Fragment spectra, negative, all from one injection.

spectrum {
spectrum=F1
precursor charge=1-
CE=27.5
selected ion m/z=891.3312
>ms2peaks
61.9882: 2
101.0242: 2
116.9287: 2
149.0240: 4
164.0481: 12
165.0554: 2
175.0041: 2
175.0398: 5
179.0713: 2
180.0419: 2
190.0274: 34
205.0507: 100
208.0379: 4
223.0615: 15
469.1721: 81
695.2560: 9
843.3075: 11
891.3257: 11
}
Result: C43H55O20-; most likely C43H56O20 as [M-H]-. No structure assigned.
Fragment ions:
  164.0481 C9H8O3-•
  175.0398 C10H7O3-
  190.0274 C10H6O4-•
  205.0507 C11H9O4-
  223.0615 C11H11O5-
  469.1721 C22H29O11-
  695.2560 C33H43O16- (C10H12O4 lost)
  843.3075 C42H51O18- (CH4O2 lost)
  891.3257 C43H55O20- precursor

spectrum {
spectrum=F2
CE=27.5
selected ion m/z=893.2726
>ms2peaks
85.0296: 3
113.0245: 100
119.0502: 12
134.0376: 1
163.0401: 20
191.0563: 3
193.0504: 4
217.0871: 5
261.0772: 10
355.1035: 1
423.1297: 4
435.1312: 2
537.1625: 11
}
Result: Not annotated.

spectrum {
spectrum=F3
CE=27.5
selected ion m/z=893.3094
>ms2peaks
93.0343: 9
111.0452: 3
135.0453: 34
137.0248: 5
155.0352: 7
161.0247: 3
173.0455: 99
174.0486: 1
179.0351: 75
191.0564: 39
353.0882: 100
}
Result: Not annotated.

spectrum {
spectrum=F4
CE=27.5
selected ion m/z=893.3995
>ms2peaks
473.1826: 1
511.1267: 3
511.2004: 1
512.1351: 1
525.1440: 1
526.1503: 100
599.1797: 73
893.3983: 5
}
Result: No annotation.

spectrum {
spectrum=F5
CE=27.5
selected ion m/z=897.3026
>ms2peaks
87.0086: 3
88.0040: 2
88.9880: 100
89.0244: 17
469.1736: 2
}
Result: Unassigned.

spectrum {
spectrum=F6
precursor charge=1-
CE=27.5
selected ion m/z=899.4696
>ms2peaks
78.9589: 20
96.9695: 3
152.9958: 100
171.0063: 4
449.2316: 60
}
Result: Ion formula C42H77O16P2-; adduct and structure open. Likely class: Glycerophospholipids.
Fragment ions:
  78.9589 O3P-
  152.9958 C3H6O5P-
  449.2316 C21H38O8P-

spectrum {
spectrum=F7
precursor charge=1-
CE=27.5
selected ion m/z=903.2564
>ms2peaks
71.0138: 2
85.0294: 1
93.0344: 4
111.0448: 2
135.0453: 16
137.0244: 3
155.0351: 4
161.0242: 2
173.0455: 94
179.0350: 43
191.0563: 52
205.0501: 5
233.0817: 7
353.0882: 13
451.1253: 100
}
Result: Ion formula C42H47O22-; adduct and structure open. Likely class: Organooxygen compounds.
Fragment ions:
  93.0344 C6H5O-
  135.0453 C8H7O2-
  173.0455 C7H9O5-
  179.0350 C9H7O4-
  191.0563 C7H11O6-
  205.0501 C11H9O4-
  233.0817 C13H13O4-
  353.0882 C16H17O9-
  451.1253 C21H23O11-

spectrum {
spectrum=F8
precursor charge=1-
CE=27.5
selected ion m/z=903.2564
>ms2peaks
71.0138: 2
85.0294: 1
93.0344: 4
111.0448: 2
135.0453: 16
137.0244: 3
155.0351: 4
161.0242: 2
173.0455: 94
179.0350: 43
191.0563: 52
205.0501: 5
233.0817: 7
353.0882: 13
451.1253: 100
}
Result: Ion formula C42H47O22-; adduct and structure open. Likely class: Organooxygen compounds.
Fragment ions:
  93.0344 C6H5O-
  135.0453 C8H7O2-
  173.0455 C7H9O5-
  179.0350 C9H7O4-
  191.0563 C7H11O6-
  205.0501 C11H9O4-
  233.0817 C13H13O4-
  353.0882 C16H17O9-
  451.1253 C21H23O11-

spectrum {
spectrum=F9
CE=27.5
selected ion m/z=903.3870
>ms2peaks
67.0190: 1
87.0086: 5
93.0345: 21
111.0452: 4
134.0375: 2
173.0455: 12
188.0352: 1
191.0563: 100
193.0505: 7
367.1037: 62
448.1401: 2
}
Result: No confident match or formula.

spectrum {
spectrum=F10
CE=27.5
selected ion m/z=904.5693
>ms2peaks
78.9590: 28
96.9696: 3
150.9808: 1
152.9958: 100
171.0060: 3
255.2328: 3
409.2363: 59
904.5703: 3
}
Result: Not annotated.

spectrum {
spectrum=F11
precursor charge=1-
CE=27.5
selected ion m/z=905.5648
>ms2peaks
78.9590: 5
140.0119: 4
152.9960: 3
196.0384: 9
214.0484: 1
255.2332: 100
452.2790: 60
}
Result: Ion formula C42H87N2O14P2-; adduct and structure open. Likely class: Glycerophospholipids.
Fragment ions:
  78.9590 O3P-
  196.0384 C5H11NO5P-
  255.2332 C16H31O2-
  452.2790 C21H43NO7P-

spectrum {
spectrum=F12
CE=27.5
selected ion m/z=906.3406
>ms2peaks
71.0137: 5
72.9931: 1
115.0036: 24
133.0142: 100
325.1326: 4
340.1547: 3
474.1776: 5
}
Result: No confident match or formula.

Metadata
Organism listed for the study: Coptis chinensis
Instrument: Q Exactive
Project: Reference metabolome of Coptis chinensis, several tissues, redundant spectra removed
